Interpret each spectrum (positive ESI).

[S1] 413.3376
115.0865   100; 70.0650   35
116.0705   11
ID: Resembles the [M+H]+ spectrum of FA 16:1 amide of ornithine (m/z 369.3112); the precursor differs by +C2H4O. That gives C23H44N2O4 ([M+H]+). It comes off at 9.1 min.
Annotated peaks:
116.0705 = C5H10NO2+
115.0865 = C5H11N2O+
70.0650 = C4H8N+

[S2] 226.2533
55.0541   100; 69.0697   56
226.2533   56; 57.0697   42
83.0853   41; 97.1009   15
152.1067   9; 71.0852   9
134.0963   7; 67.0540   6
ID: Ion formula C15H32N+; adduct and structure open. Confidence 1.00. It comes off at 9.2 min.
Annotated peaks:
226.2533 = precursor
97.1009 = C7H13+
83.0853 = C6H11+
71.0852 = C5H11+
69.0697 = C5H9+
67.0540 = C5H7+
57.0697 = C4H9+
55.0541 = C4H7+

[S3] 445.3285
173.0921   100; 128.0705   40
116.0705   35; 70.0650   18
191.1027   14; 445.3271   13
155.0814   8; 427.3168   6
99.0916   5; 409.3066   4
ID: Likely formula C23H44N2O6 ([M+H]+, ion C23H45N2O6+). Confidence 0.99. It comes off at 9.2 min.
Annotated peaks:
445.3271 = precursor
427.3168 = C23H43N2O5+ (H2O lost)
409.3066 = C23H41N2O4+ (2 H2O lost)
191.1027 = C7H15N2O4+
173.0921 = C7H13N2O3+
155.0814 = C7H11N2O2+
128.0705 = C6H10NO2+
116.0705 = C5H10NO2+
99.0916 = C5H11N2+
70.0650 = C4H8N+

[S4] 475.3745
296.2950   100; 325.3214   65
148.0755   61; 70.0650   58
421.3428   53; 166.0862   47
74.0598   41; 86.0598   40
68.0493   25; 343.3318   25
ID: Likely formula C25H50N2O6 ([M+H]+, ion C25H51N2O6+). Confidence 0.94. It comes off at 9.2 min.
Annotated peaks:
421.3428 = C25H45N2O3+ (3 H2O lost)
343.3318 = C20H43N2O2+
325.3214 = C20H41N2O+
296.2950 = C19H38NO+
166.0862 = C9H12NO2+
148.0755 = C9H10NO+
86.0598 = C4H8NO+
74.0598 = C3H8NO+
70.0650 = C4H8N+
68.0493 = C4H6N+

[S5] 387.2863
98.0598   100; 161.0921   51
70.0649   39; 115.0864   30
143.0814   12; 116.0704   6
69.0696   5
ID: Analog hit: 3-hydroxytetradecanoyl L-2-aminoadipic acid | CCCCCCCCCCCC(O)CC(=O)NC(CCCC(=O)O)C(=O)O | [M+H]+ | delta -0.9840 | +HN -O. Likely C20H38N2O5, observed as [M+H]+. The formula is firmer than the structure. It comes off at 9.3 min.
Annotated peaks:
161.0921 = C6H13N2O3+
143.0814 = C6H11N2O2+
116.0704 = C5H10NO2+
115.0864 = C5H11N2O+
98.0598 = C5H8NO+
70.0649 = C4H8N+
69.0696 = C5H9+

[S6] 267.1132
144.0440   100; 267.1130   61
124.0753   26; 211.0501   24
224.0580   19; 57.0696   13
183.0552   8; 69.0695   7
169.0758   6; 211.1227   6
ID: Likely formula C16H14N2O2 ([M+H]+, ion C16H15N2O2+). Confidence 0.90. It comes off at 9.3 min.
Annotated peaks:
267.1130 = precursor
224.0580 = C13H8N2O2+•
211.1227 = C14H15N2+ (C2O2 lost)
211.0501 = C12H7N2O2+ (C4H8 lost)
183.0552 = C11H7N2O+ (C5H8O lost)
169.0758 = C11H9N2+ (C5H6O2 lost)
144.0440 = C9H6NO+
124.0753 = C7H10NO+
69.0695 = C5H9+
57.0696 = C4H9+

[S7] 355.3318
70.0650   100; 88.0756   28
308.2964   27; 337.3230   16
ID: Likely formula C21H42N2O2 ([M+H]+, ion C21H43N2O2+). Confidence 0.86. It comes off at 9.3 min.
Annotated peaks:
88.0756 = C4H10NO+
70.0650 = C4H8N+

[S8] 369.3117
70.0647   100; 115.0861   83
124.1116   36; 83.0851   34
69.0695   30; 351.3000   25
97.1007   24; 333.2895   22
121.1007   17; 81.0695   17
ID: Ion formula C21H41N2O3+; adduct and structure open. Confidence 1.00. It comes off at 9.3 min.
Annotated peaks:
351.3000 = C21H39N2O2+ (H2O lost)
333.2895 = C21H37N2O+ (2 H2O lost)
124.1116 = C8H14N+
121.1007 = C9H13+
115.0861 = C5H11N2O+
97.1007 = C7H13+
83.0851 = C6H11+
81.0695 = C6H9+
70.0647 = C4H8N+
69.0695 = C5H9+

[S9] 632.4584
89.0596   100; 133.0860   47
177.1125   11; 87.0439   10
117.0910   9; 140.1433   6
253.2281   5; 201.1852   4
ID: Ion formula C30H66NO12+; adduct and structure open. Confidence 0.98. It comes off at 9.4 min.
Annotated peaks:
201.1852 = C12H25O2+
177.1125 = C8H17O4+
133.0860 = C6H13O3+
117.0910 = C6H13O2+
89.0596 = C4H9O2+
87.0439 = C4H7O2+

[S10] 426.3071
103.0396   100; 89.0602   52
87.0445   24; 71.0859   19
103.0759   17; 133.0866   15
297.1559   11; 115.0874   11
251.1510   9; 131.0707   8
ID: Likely formula C20H40O8 ([M+NH4]+, ion C20H44NO8+). Confidence 0.98. It comes off at 9.4 min.
Annotated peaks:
133.0866 = C6H13O3+
131.0707 = C6H11O3+
103.0759 = C5H11O2+
103.0396 = C4H7O3+
89.0602 = C4H9O2+
87.0445 = C4H7O2+
71.0859 = C5H11+

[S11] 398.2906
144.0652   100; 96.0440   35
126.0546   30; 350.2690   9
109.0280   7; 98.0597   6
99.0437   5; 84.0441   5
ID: Ion formula C22H40NO5+; adduct and structure open. Confidence 0.99. It comes off at 9.4 min.
Annotated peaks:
350.2690 = C21H36NO3+ (CH4O2 lost)
144.0652 = C6H10NO3+
126.0546 = C6H8NO2+
109.0280 = C6H5O2+
99.0437 = C5H7O2+
98.0597 = C5H8NO+
96.0440 = C5H6NO+
84.0441 = C4H6NO+

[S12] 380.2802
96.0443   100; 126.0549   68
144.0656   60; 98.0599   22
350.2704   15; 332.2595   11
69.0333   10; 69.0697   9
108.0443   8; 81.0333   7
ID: Ion formula C22H38NO4+; adduct and structure open. Confidence 0.98. It comes off at 9.4 min.
Annotated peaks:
350.2704 = C21H36NO3+ (CH2O lost)
332.2595 = C21H34NO2+ (CH4O2 lost)
144.0656 = C6H10NO3+
126.0549 = C6H8NO2+
108.0443 = C6H6NO+
98.0599 = C5H8NO+
96.0443 = C5H6NO+
81.0333 = C5H5O+
69.0697 = C5H9+
69.0333 = C4H5O+

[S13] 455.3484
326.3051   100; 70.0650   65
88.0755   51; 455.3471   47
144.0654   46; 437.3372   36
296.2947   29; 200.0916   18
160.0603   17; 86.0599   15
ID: Best ion formula, uncertain: C25H47N2O5+. Confidence 0.77. It comes off at 9.4 min.
Annotated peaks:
455.3471 = precursor
437.3372 = C25H45N2O4+ (H2O lost)
326.3051 = C20H40NO2+
296.2947 = C19H38NO+
200.0916 = C9H14NO4+
160.0603 = C6H10NO4+
144.0654 = C6H10NO3+
88.0755 = C4H10NO+
86.0599 = C4H8NO+
70.0650 = C4H8N+

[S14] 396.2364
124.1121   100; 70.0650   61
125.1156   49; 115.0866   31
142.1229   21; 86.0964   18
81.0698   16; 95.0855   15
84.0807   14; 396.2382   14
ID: Likely formula C19H35NO6 ([M+Na]+, ion C19H35NNaO6+). This ion alone may not settle the call. Confidence 0.93. It comes off at 9.4 min.
Annotated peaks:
396.2382 = precursor
142.1229 = C8H16NO+
124.1121 = C8H14N+
95.0855 = C7H11+
86.0964 = C5H12N+
84.0807 = C5H10N+
81.0698 = C6H9+
70.0650 = C4H8N+

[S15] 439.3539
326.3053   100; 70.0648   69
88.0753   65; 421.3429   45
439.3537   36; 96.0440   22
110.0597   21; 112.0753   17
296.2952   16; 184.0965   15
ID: Ion formula C25H47N2O4+; adduct and structure open. Confidence 0.96. It comes off at 9.4 min.
Annotated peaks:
439.3537 = precursor
421.3429 = C25H45N2O3+ (H2O lost)
326.3053 = C20H40NO2+
296.2952 = C19H38NO+
184.0965 = C9H14NO3+
112.0753 = C6H10NO+
110.0597 = C6H8NO+
96.0440 = C5H6NO+
88.0753 = C4H10NO+
70.0648 = C4H8N+

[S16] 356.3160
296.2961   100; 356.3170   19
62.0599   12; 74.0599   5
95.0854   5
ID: Likely formula C21H41NO3 ([M+H]+, ion C21H42NO3+). Confidence 0.87. It comes off at 9.4 min.
Annotated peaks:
356.3170 = precursor
296.2961 = C19H38NO+ (C2H4O2 lost)
95.0854 = C7H11+
74.0599 = C3H8NO+
62.0599 = C2H8NO+

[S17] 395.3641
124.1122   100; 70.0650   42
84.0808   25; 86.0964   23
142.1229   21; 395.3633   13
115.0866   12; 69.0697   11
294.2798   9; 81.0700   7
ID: Ion formula C24H47N2O2+; adduct and structure open. Confidence 0.94. It comes off at 9.4 min.
Annotated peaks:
395.3633 = precursor
294.2798 = C19H36NO+
142.1229 = C8H16NO+
124.1122 = C8H14N+
115.0866 = C5H11N2O+
86.0964 = C5H12N+
84.0808 = C5H10N+
81.0700 = C6H9+
70.0650 = C4H8N+
69.0697 = C5H9+

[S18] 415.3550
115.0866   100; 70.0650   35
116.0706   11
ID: Likely formula C23H46N2O4 ([M+H]+, ion C23H47N2O4+). Confidence 0.99. It comes off at 9.5 min.
Structure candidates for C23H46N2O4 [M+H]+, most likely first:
0.19 3-hydroxyoctadecanoyl ornithine, CCCCCCCCCCCCCCCC(O)CC(=O)NC(CCCN)C(=O)O
0.81 other
Annotated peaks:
116.0706 = C5H10NO2+
115.0866 = C5H11N2O+
70.0650 = C4H8N+

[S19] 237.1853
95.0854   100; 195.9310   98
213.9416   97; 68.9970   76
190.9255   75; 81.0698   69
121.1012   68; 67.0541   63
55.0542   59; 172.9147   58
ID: Ion formula C15H25O2+; adduct and structure open. Confidence 1.00. It comes off at 9.5 min.
Annotated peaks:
121.1012 = C9H13+
95.0854 = C7H11+
81.0698 = C6H9+
68.9970 = C3HO2+
67.0541 = C5H7+
55.0542 = C4H7+

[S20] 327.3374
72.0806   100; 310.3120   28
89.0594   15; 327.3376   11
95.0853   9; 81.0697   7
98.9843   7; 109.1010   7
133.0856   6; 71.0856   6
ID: Formula C20H42N2O, ion [M+H]+. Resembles palmitoylputrescine (CCCCCCCCCCCCCCCC(=O)NCCCCN) but not peak for peak; possibly an isomer. Chain isomers are possible. It comes off at 9.5 min.
Annotated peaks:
327.3376 = precursor
109.1010 = C8H13+
95.0853 = C7H11+
81.0697 = C6H9+
72.0806 = C4H10N+
71.0856 = C5H11+

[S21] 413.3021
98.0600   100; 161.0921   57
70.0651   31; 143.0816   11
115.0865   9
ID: Likely formula C22H40N2O5 ([M+H]+, ion C22H41N2O5+). Class: Carboxylic acids and derivatives. Confidence 0.75. It comes off at 9.5 min.
Annotated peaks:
161.0921 = C6H13N2O3+
143.0816 = C6H11N2O2+
115.0865 = C5H11N2O+
98.0600 = C5H8NO+
70.0651 = C4H8N+

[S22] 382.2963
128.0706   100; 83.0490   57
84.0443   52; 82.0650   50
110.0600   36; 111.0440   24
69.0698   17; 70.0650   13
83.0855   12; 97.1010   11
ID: Best ion formula, uncertain: C22H40NO4+. Confidence 0.89. It comes off at 9.5 min.
Annotated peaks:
128.0706 = C6H10NO2+
111.0440 = C6H7O2+
110.0600 = C6H8NO+
97.1010 = C7H13+
84.0443 = C4H6NO+
83.0855 = C6H11+
83.0490 = C5H7O+
82.0650 = C5H8N+
70.0650 = C4H8N+
69.0698 = C5H9+

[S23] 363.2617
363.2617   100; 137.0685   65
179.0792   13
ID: Ion formula C19H36N2NaO3+; adduct and structure open. Class: Carboxylic acids and derivatives. This ion alone may not settle the call. Confidence 0.95. It comes off at 9.6 min.
Annotated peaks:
363.2617 = precursor
179.0792 = C7H12N2NaO2+
137.0685 = C5H10N2NaO+

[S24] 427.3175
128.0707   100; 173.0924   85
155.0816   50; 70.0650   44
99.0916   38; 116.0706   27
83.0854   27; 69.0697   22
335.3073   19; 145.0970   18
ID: Likely formula C23H42N2O5 ([M+H]+, ion C23H43N2O5+). Confidence 0.85. It comes off at 9.6 min.
Annotated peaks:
335.3073 = C21H39N2O+ (C2H4O4 lost)
173.0924 = C7H13N2O3+
155.0816 = C7H11N2O2+
145.0970 = C6H13N2O2+
128.0707 = C6H10NO2+
116.0706 = C5H10NO2+
99.0916 = C5H11N2+
83.0854 = C6H11+
70.0650 = C4H8N+
69.0697 = C5H9+

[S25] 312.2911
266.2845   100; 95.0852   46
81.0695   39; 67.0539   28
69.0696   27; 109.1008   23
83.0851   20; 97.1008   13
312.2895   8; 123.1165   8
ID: Likely formula C19H37NO2 ([M+H]+, ion C19H38NO2+). Confidence 0.91. It comes off at 9.7 min.
Annotated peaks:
312.2895 = precursor
266.2845 = C18H36N+ (CH2O2 lost)
123.1165 = C9H15+
109.1008 = C8H13+
97.1008 = C7H13+
95.0852 = C7H11+
83.0851 = C6H11+
81.0695 = C6H9+
69.0696 = C5H9+
67.0539 = C5H7+

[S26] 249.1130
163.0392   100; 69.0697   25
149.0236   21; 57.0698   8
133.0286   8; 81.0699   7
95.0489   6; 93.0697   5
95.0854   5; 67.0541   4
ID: Likely formula C14H16O4 ([M+H]+, ion C14H17O4+). Confidence 0.72. It comes off at 9.7 min.
Structure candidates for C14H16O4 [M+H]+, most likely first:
0.08 C=C(C)CCOC(=O)c1ccccc1C(=O)OC
0.04 C=CCCCOC(=O)c1ccccc1C(=O)OC (in silico)
0.88 other
Annotated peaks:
163.0392 = C9H7O3+ (C5H10O lost)
149.0236 = C8H5O3+
133.0286 = C8H5O2+
95.0854 = C7H11+
95.0489 = C6H7O+
93.0697 = C7H9+
81.0699 = C6H9+
69.0697 = C5H9+
67.0541 = C5H7+
57.0698 = C4H9+

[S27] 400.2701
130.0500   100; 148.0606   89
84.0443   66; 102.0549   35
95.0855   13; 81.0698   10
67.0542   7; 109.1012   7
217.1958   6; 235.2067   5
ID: Likely formula C21H37NO6 ([M+H]+, ion C21H38NO6+). Confidence 0.95. It comes off at 9.7 min.
Annotated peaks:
235.2067 = C16H27O+
217.1958 = C16H25+
148.0606 = C5H10NO4+
130.0500 = C5H8NO3+
109.1012 = C8H13+
102.0549 = C4H8NO2+
95.0855 = C7H11+
84.0443 = C4H6NO+
81.0698 = C6H9+
67.0542 = C5H7+

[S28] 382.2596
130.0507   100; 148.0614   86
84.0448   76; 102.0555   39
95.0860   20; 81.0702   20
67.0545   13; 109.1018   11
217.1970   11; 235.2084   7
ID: Likely formula C21H35NO5 ([M+H]+, ion C21H36NO5+). Confidence 0.94. It comes off at 9.7 min.
Annotated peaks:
148.0614 = C5H10NO4+
130.0507 = C5H8NO3+
109.1018 = C8H13+
102.0555 = C4H8NO2+
95.0860 = C7H11+
84.0448 = C4H6NO+
81.0702 = C6H9+
67.0545 = C5H7+

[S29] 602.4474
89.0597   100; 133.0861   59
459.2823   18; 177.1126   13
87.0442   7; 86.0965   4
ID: Likely formula C29H60O11 ([M+NH4]+, ion C29H64NO11+). Confidence 0.98. It comes off at 9.7 min.
Structure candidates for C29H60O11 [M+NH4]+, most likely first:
0.18 CCCCCCCCCOCCOCCOCCOCCOCCOCCOCCOCCOCCOCCO
0.03 CCCCCCCC(C)OCCOCCOCCOCCOCCOCCOCCOCCOCCOCCO (in silico)
0.79 other
Annotated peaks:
177.1126 = C8H17O4+
133.0861 = C6H13O3+
89.0597 = C4H9O2+
87.0442 = C4H7O2+

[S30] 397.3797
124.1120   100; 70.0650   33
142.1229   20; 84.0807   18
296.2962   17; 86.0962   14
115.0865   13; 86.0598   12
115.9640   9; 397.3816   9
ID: Ion formula C24H49N2O2+; adduct and structure open. Confidence 0.98. It comes off at 9.8 min.
Annotated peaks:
397.3816 = precursor
142.1229 = C8H16NO+
124.1120 = C8H14N+
115.0865 = C5H11N2O+
86.0962 = C5H12N+
86.0598 = C4H8NO+
84.0807 = C5H10N+
70.0650 = C4H8N+

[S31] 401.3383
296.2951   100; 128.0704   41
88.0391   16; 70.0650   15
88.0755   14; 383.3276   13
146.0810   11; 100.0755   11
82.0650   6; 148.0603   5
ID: Likely formula C22H44N2O4 ([M+H]+, ion C22H45N2O4+). Confidence 0.99. It comes off at 9.8 min.
Annotated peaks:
383.3276 = C22H43N2O3+ (H2O lost)
296.2951 = C19H38NO+
148.0603 = C5H10NO4+
146.0810 = C6H12NO3+
128.0704 = C6H10NO2+
100.0755 = C5H10NO+
88.0755 = C4H10NO+
88.0391 = C3H6NO2+
82.0650 = C5H8N+
70.0650 = C4H8N+

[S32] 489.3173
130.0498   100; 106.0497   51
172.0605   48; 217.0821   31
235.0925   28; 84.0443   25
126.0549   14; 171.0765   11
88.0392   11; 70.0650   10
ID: Likely formula C24H44N2O8 ([M+H]+, ion C24H45N2O8+). Class: Carboxylic acids and derivatives. Confidence 1.00. It comes off at 9.8 min.
Annotated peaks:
235.0925 = C8H15N2O6+
217.0821 = C8H13N2O5+
172.0605 = C7H10NO4+
171.0765 = C7H11N2O3+
130.0498 = C5H8NO3+
126.0549 = C6H8NO2+
106.0497 = C3H8NO3+
88.0392 = C3H6NO2+
84.0443 = C4H6NO+
70.0650 = C4H8N+

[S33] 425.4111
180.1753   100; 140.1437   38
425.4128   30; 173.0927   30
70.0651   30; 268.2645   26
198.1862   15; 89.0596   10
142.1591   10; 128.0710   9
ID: Ion formula C26H53N2O2+; adduct and structure open. Confidence 0.99. It comes off at 9.8 min.
Annotated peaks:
425.4128 = precursor
268.2645 = C17H34NO+
198.1862 = C12H24NO+
180.1753 = C12H22N+
142.1591 = C9H20N+
140.1437 = C9H18N+
128.0710 = C6H10NO2+
70.0651 = C4H8N+

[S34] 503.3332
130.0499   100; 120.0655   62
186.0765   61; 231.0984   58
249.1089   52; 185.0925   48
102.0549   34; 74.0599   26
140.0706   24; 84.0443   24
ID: Likely formula C25H46N2O8 ([M+H]+, ion C25H47N2O8+). Confidence 0.99. It comes off at 9.9 min.
Annotated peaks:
249.1089 = C9H17N2O6+
231.0984 = C9H15N2O5+
186.0765 = C8H12NO4+
185.0925 = C8H13N2O3+
140.0706 = C7H10NO2+
130.0499 = C5H8NO3+
120.0655 = C4H10NO3+
102.0549 = C4H8NO2+
84.0443 = C4H6NO+
74.0599 = C3H8NO+

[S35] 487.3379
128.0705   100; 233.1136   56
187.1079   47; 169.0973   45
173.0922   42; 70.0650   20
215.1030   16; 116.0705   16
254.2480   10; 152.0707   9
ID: Likely formula C25H46N2O7 ([M+H]+, ion C25H47N2O7+). Class: Carboxylic acids and derivatives. Confidence 0.99. It comes off at 9.9 min.
Annotated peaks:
254.2480 = C16H32NO+
233.1136 = C9H17N2O5+
215.1030 = C9H15N2O4+
187.1079 = C8H15N2O3+
173.0922 = C7H13N2O3+
169.0973 = C8H13N2O2+
152.0707 = C8H10NO2+
128.0705 = C6H10NO2+
116.0705 = C5H10NO2+
70.0650 = C4H8N+

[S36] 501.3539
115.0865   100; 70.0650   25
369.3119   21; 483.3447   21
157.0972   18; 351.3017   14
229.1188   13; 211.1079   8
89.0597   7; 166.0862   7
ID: Ion formula C26H49N2O7+; adduct and structure open. Confidence 0.94. It comes off at 10.0 min.
Annotated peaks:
483.3447 = C26H47N2O6+ (H2O lost)
369.3119 = C21H41N2O3+
351.3017 = C21H39N2O2+
229.1188 = C10H17N2O4+
211.1079 = C10H15N2O3+
166.0862 = C9H12NO2+
157.0972 = C7H13N2O2+
115.0865 = C5H11N2O+
70.0650 = C4H8N+

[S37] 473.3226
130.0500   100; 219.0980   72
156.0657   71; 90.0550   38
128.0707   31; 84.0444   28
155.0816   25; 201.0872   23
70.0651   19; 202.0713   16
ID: Likely formula C24H44N2O7 ([M+H]+, ion C24H45N2O7+). Class: Carboxylic acids and derivatives. Confidence 0.99. It comes off at 10.0 min.
Structure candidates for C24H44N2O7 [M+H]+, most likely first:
0.11 CCCCCCCCCCCCCC(O)CC(=O)NC(CCC(=O)NC(C)C(=O)O)C(=O)O (in silico)
0.89 other
Annotated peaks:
219.0980 = C8H15N2O5+
202.0713 = C8H12NO5+
201.0872 = C8H13N2O4+
156.0657 = C7H10NO3+
155.0816 = C7H11N2O2+
130.0500 = C5H8NO3+
128.0707 = C6H10NO2+
90.0550 = C3H8NO2+
84.0444 = C4H6NO+
70.0651 = C4H8N+

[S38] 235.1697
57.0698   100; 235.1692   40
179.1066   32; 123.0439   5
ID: Ion formula C15H23O2+; adduct and structure open. Confidence 1.00. It comes off at 10.0 min.
Annotated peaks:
235.1692 = precursor
179.1066 = C11H15O2+ (C4H8 lost)
123.0439 = C7H7O2+
57.0698 = C4H9+

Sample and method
Source: Burkholderia
Instrument: Orbitrap ID-X
Medium: M20
Method: Orbitrap ID-X LC-MS/MS
Extract: butanol
Title: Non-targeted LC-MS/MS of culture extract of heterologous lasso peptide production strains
